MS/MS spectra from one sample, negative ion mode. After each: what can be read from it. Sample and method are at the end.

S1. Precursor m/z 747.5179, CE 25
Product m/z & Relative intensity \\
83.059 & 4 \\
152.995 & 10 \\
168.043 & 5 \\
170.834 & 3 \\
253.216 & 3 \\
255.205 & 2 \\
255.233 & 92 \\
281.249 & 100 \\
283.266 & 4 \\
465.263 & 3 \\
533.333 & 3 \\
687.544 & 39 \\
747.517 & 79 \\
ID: Level 3: PG 16:0_18:1 | C40H77O10P | [M-H]-. Retention 8.0 min.
Assigned peaks: 152.995: C3H6O5P-; 255.233: C16H31O2-; 281.249: C18H33O2-; 747.517: precursor

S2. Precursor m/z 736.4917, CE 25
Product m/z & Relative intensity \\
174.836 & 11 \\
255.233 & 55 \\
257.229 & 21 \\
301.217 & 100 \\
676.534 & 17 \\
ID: Likely formula C41H72NO8P ([M-H]-, ion C41H71NO8P-). Retention 8.0 min.
Assigned peaks: 255.233: C16H31O2-; 301.217: C20H29O2-

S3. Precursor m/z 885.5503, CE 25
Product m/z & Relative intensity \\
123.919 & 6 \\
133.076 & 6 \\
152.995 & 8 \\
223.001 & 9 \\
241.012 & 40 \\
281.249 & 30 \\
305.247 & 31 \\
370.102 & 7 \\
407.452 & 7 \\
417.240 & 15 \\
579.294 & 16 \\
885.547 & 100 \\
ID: phosphatidylinositol; PI 18:1_20:3; C47H83O13P; [M-H]-. Retention 7.8 min.
Assigned peaks: 152.995: C3H6O5P-; 223.001: C6H8O7P-; 241.012: C6H10O8P-; 281.249: C18H33O2-; 579.294: C27H48O11P-; 885.547: precursor

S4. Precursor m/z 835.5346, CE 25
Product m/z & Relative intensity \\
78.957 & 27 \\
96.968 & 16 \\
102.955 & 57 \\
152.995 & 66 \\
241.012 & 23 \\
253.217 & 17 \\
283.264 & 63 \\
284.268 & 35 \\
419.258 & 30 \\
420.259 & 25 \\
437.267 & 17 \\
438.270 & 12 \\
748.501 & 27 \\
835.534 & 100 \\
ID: [M-H]- of PI 16:1_18:0, C43H81O13P (rule-based lipid annotation). Retention 8.3 min.
Assigned peaks: 152.995: C3H6O5P-; 241.012: C6H10O8P-; 253.217: C16H29O2-; 283.264: C18H35O2-; 419.258: C21H40O6P-; 437.267: C21H42O7P-; 835.534: precursor

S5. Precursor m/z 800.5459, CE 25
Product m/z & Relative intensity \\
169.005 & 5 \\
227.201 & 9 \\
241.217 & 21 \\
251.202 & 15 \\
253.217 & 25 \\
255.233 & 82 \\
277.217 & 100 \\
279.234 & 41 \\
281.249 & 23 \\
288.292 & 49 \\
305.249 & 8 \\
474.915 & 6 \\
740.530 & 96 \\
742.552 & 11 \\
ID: Composition C43H79NO10P-; not identified further. Class: Glycerophospholipids. Retention 7.9 min.
Assigned peaks: 169.005: C7H6O3P-; 227.201: C14H27O2-; 241.217: C15H29O2-; 251.202: C16H27O2-; 253.217: C16H29O2-; 255.233: C16H31O2-; 277.217: C18H29O2-; 279.234: C18H31O2-; 281.249: C18H33O2-; 305.249: C20H33O2-; 742.552: C42H79O8P-•

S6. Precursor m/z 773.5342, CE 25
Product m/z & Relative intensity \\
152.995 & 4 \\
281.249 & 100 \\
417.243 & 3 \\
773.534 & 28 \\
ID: Level 3: PG 18:1_18:1 | C42H79O10P | [M-H]-. Retention 8.0 min.
Assigned peaks: 281.249: C18H33O2-; 773.534: precursor

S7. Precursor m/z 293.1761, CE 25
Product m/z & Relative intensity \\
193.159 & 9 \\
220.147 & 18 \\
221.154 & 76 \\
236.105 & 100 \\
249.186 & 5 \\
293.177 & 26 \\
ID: Composition C17H25O4-; not identified further. Retention 8.1 min.
Assigned peaks: 193.159: C13H21O- (C4H4O3 lost); 220.147: C14H20O2-•; 221.154: C14H21O2- (C3H4O2 lost); 236.105: C13H16O4-•; 249.186: C16H25O2- (CO2 lost); 293.177: precursor

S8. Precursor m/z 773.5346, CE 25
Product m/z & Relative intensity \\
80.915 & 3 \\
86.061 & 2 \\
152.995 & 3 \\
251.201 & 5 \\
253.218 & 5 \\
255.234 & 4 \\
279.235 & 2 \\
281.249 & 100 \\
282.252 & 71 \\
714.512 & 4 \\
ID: Fragments are those of a phosphatidylglycerol (or its isomer BMP). Mass fits PG 18:1_18:1, C42H79O10P, as [M-H]-. Retention 7.9 min.
Assigned peaks: 251.201: C16H27O2-; 253.218: C16H29O2-; 281.249: C18H33O2-

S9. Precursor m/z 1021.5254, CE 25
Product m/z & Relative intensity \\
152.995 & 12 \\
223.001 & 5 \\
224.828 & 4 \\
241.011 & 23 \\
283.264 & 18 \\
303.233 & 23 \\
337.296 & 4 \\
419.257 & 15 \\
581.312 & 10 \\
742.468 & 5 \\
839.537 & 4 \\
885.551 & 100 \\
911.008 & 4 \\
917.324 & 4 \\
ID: No annotation. Retention 8.2 min.

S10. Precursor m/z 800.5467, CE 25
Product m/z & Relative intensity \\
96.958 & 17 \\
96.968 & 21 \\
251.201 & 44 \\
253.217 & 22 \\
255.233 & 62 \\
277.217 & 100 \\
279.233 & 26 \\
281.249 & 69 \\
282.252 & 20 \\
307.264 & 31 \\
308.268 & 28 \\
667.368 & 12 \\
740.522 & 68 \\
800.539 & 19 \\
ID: [M+HCOO]- of PC 34:3, C42H78NO8P (rule-based lipid annotation). Retention 8.0 min.
Assigned peaks: 251.201: C16H27O2-; 253.217: C16H29O2-; 255.233: C16H31O2-; 277.217: C18H29O2-; 279.233: C18H31O2-; 281.249: C18H33O2-; 307.264: C20H35O2-; 740.522: C41H75NO8P- (C2H4O2 lost); 800.539: precursor

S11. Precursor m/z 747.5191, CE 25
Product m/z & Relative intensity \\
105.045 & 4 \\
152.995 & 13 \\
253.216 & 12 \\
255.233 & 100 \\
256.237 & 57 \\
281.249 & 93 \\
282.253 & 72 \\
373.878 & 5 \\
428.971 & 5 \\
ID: Lipid: PG 16:0_18:1 (C40H77O10P, [M-H]-). Double-bond positions are not determined. Retention 7.8 min.
Assigned peaks: 152.995: C3H6O5P-; 253.216: C16H29O2-; 255.233: C16H31O2-; 281.249: C18H33O2-

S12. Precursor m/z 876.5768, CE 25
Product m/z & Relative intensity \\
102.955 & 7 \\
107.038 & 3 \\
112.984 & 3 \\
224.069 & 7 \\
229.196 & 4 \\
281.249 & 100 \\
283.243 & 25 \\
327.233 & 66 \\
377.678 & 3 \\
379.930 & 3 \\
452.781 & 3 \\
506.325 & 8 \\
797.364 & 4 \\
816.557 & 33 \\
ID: Level 3: PC 18:1_22:6 | C48H82NO8P | [M+HCOO]-. Retention 8.2 min.
Assigned peaks: 224.069: C7H15NO5P-; 229.196: C17H25-; 281.249: C18H33O2-; 283.243: C21H31-; 327.233: C22H31O2-; 506.325: C25H49NO7P-; 816.557: C47H79NO8P- (C2H4O2 lost)

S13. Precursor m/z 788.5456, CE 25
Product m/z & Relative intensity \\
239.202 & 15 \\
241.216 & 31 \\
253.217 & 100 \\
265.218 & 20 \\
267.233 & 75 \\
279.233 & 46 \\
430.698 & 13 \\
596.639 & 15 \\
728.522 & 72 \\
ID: [M+HCOO]- of PC 33:2, C41H78NO8P (rule-based lipid annotation). Only the total of carbons and double bonds is known. Retention 8.1 min.
Assigned peaks: 239.202: C15H27O2-; 241.216: C15H29O2-; 253.217: C16H29O2-; 265.218: C17H29O2-; 267.233: C17H31O2-; 279.233: C18H31O2-; 728.522: C40H75NO8P- (C2H4O2 lost)

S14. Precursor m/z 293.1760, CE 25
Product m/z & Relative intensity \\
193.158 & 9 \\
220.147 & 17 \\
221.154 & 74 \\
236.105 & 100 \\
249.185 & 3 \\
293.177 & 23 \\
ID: Composition C17H25O4-; not identified further. Retention 8.3 min.
Assigned peaks: 220.147: C14H20O2-•; 221.154: C14H21O2- (C3H4O2 lost); 236.105: C13H16O4-•; 293.177: precursor

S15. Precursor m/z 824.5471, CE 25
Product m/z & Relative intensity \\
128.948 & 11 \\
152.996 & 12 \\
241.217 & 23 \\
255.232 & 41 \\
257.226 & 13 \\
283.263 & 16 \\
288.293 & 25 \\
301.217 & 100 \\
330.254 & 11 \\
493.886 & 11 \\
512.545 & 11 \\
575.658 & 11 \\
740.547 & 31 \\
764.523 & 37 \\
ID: Lipid: PC 16:0_20:5 (C44H78NO8P, [M+HCOO]-). Retention 7.9 min.
Assigned peaks: 152.996: C3H6O5P-; 241.217: C15H29O2-; 255.232: C16H31O2-; 283.263: C18H35O2-; 301.217: C20H29O2-; 740.547: C45H74NO7- (H5O3P lost); 764.523: C43H75NO8P- (C2H4O2 lost)

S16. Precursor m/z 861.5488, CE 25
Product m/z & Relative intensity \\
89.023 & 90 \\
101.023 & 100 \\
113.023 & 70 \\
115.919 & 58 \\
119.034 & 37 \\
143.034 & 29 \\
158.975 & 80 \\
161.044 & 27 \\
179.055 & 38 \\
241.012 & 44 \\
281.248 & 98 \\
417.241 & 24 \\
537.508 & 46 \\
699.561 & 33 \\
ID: Head-group and chain ions give phosphatidylinositol: PI 18:1_18:1, C45H83O13P, [M-H]-. Retention 8.1 min.
Assigned peaks: 143.034: C6H7O4-; 179.055: C6H11O6-; 241.012: C6H10O8P-; 281.248: C18H33O2-; 417.241: C21H38O6P-

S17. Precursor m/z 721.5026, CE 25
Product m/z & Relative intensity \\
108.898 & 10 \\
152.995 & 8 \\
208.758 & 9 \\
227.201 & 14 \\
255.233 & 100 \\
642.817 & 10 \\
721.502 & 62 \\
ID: PG 16:0_16:0, C38H75O10P, [M-H]-; phosphatidylglycerol (or its isomer BMP) by its class-specific fragments. Retention 7.8 min.
Assigned peaks: 255.233: C16H31O2-; 721.502: precursor

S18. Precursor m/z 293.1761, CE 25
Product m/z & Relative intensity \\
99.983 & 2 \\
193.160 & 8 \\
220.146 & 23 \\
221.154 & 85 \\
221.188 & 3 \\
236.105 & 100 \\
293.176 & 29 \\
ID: Composition C17H25O4-; not identified further. Retention 7.9 min.
Assigned peaks: 193.160: C13H21O- (C4H4O3 lost); 220.146: C14H20O2-•; 221.154: C14H21O2- (C3H4O2 lost); 236.105: C13H16O4-•; 293.176: precursor

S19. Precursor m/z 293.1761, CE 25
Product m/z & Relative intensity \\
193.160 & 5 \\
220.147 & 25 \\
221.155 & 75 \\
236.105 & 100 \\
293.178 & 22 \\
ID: Likely formula C17H26O4 ([M-H]-, ion C17H25O4-). Retention 8.0 min.
Possible structures for C17H26O4 [M-H]- (probability): CC(C)(C)C1=CC(O)(CCC(=O)O)C=C(C(C)(C)C)C1=O 37%; CCOC(=O)C1=CC(O)(C(C)(C)C)C(=O)C(C(C)(C)C)=C1 4%; (3,5-ditert-butyl-4-hydroxyphenyl) 3-hydroxypropanoate, CC(C)(C)c1cc(OC(=O)CCO)cc(C(C)(C)C)c1O 4%; not listed 55%
Assigned peaks: 193.160: C13H21O- (C4H4O3 lost); 220.147: C14H20O2-•; 221.155: C14H21O2- (C3H4O2 lost); 236.105: C13H16O4-•; 293.178: precursor

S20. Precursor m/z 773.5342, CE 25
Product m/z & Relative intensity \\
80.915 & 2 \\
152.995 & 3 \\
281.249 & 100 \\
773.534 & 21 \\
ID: Likely formula C42H79O10P ([M-H]-, ion C42H78O10P-). Retention 7.9 min.
Assigned peaks: 281.249: C18H33O2-; 773.534: precursor

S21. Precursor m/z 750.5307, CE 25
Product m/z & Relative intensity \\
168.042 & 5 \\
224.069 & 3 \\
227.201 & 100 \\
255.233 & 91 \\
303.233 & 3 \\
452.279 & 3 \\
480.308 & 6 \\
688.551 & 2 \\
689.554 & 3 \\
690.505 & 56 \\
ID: Level 3: PC 14:0_16:0 | C38H76NO8P | [M+HCOO]-. Retention 8.1 min.
Assigned peaks: 227.201: C14H27O2-; 255.233: C16H31O2-

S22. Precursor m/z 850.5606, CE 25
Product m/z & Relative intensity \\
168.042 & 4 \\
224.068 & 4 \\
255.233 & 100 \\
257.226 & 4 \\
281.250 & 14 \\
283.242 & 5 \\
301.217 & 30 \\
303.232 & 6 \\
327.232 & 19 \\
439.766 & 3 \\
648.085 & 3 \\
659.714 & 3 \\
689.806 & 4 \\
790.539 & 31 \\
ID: PC 38:6, C46H80NO8P, [M+HCOO]-; phosphatidylcholine by its class-specific fragments. Retention 8.0 min.
Assigned peaks: 255.233: C16H31O2-; 281.250: C18H33O2-; 283.242: C21H31-; 301.217: C20H29O2-; 303.232: C20H31O2-; 327.232: C22H31O2-; 790.539: C45H77NO8P- (C2H4O2 lost)

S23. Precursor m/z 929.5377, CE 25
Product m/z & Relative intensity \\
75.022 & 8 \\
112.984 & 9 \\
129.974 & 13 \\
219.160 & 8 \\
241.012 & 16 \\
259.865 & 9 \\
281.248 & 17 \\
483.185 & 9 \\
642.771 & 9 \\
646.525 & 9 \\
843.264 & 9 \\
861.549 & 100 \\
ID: Lipid PI 36:2 (C45H83O13P, [M-H+HCOONa]-); chains and positions are not fixed. This ion alone may not settle the call. Retention 8.3 min.
Assigned peaks: 219.160: C11H23O4-; 281.248: C18H33O2-

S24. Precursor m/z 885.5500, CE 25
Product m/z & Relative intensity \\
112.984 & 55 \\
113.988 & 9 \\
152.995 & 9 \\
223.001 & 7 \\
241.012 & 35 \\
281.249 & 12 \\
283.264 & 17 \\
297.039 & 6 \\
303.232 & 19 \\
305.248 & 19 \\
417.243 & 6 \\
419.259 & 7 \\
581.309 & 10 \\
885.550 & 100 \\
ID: Fragments are those of a phosphatidylinositol. Mass fits PI 38:4, C47H83O13P, as [M-H]-. Sum composition; the individual chains are not resolved. Retention 8.1 min.
Assigned peaks: 152.995: C3H6O5P-; 223.001: C6H8O7P-; 241.012: C6H10O8P-; 281.249: C18H33O2-; 283.264: C18H35O2-; 297.039: C9H14O9P-; 303.232: C20H31O2-; 305.248: C20H33O2-; 417.243: C28H33O3-; 419.259: C28H35O3-; 581.309: C27H50O11P-; 885.550: precursor

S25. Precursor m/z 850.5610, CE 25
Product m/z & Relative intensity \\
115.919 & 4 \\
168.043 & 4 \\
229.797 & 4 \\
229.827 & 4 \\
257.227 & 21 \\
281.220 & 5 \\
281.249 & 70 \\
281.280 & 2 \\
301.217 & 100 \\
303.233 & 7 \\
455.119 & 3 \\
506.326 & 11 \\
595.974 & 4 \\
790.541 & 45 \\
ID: Lipid: PC 18:1_20:5 (C46H80NO8P, [M+HCOO]-). Chain lengths come from the fragments; sn-positions and double-bond positions are open. Retention 7.8 min.
Assigned peaks: 168.043: C4H11NO4P-; 257.227: C19H29-; 281.249: C18H33O2-; 301.217: C20H29O2-; 303.233: C20H31O2-; 506.326: C25H49NO7P-; 790.541: C45H77NO8P- (C2H4O2 lost)

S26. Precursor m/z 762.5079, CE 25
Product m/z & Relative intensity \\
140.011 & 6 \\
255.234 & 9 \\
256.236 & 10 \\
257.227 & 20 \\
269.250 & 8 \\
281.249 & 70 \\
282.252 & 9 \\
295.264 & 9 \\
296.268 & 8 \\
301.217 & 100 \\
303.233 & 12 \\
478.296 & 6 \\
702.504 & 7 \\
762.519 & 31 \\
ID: Level 3: PE 18:1_20:5 | C43H74NO8P | [M-H]-. Chain lengths come from the fragments; sn-positions and double-bond positions are open. Retention 8.1 min.
Assigned peaks: 255.234: C16H31O2-; 257.227: C19H29-; 281.249: C18H33O2-; 295.264: C19H35O2-; 301.217: C20H29O2-; 303.233: C20H31O2-

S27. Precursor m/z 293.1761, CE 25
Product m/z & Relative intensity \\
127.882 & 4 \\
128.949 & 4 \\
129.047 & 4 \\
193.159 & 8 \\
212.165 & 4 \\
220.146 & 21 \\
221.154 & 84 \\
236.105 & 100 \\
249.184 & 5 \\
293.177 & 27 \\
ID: Composition C17H25O4-; not identified further. Retention 7.8 min.
Assigned peaks: 220.146: C14H20O2-•; 221.154: C14H21O2- (C3H4O2 lost); 236.105: C13H16O4-•; 293.177: precursor

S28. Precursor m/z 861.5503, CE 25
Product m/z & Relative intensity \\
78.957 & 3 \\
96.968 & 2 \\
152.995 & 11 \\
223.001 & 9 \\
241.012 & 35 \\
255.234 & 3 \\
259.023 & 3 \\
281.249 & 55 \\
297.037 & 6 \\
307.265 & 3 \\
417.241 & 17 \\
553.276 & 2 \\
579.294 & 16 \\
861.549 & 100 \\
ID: Level 3: PI 18:1_18:1 | C45H83O13P | [M-H]-. Chain lengths come from the fragments; sn-positions and double-bond positions are open. Possibly an in-source product of S23. Retention 8.3 min.
Assigned peaks: 223.001: C6H8O7P-; 241.012: C6H10O8P-; 255.234: C16H31O2-; 259.023: C6H12O9P-; 281.249: C18H33O2-; 307.265: C20H35O2-; 417.241: C21H38O6P-; 579.294: C27H48O11P-; 861.549: precursor

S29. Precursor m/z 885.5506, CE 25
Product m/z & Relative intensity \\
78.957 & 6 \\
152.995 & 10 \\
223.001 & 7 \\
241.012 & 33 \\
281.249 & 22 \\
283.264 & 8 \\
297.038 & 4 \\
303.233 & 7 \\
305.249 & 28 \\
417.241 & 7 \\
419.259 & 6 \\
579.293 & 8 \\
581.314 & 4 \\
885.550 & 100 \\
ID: PI 18:1_20:3, C47H83O13P, [M-H]-; phosphatidylinositol by its class-specific fragments. Retention 8.0 min.
Assigned peaks: 223.001: C6H8O7P-; 241.012: C6H10O8P-; 281.249: C18H33O2-; 283.264: C18H35O2-; 297.038: C9H14O9P-; 303.233: C20H31O2-; 305.249: C20H33O2-; 417.241: C21H38O6P-; 419.259: C28H35O3-; 579.293: C27H48O11P-; 885.550: precursor

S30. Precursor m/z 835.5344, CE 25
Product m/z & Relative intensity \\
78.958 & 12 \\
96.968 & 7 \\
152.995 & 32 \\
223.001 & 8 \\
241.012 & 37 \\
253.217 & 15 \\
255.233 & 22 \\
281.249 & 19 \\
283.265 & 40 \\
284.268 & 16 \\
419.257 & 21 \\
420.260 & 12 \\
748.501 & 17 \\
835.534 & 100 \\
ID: PI 34:1, C43H81O13P, [M-H]-; phosphatidylinositol by its class-specific fragments. Retention 8.2 min.
Assigned peaks: 152.995: C3H6O5P-; 223.001: C6H8O7P-; 241.012: C6H10O8P-; 253.217: C16H29O2-; 255.233: C16H31O2-; 281.249: C18H33O2-; 283.265: C18H35O2-; 419.257: C21H40O6P-; 835.534: precursor

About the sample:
Mass spectrometer: Thermo Q Exactive Orbitrap
Preparation in this study: Cell pellets extracted with methanol-chloroform, organic phase dried and reconstituted in 50% isopropanol/acetonitrile; reversed-phase C18 UPLC (CSH), Q Exactive Orbitrap, DDA, positive and negative modes.
This injection: run type: pooled QC; method: negative ion mode; material: Renal cancer cells (RCC4); chromatography: Reversed phase; ACQUITY UPLC CSH C18 (150 x 2.1mm,1.7um)
Study: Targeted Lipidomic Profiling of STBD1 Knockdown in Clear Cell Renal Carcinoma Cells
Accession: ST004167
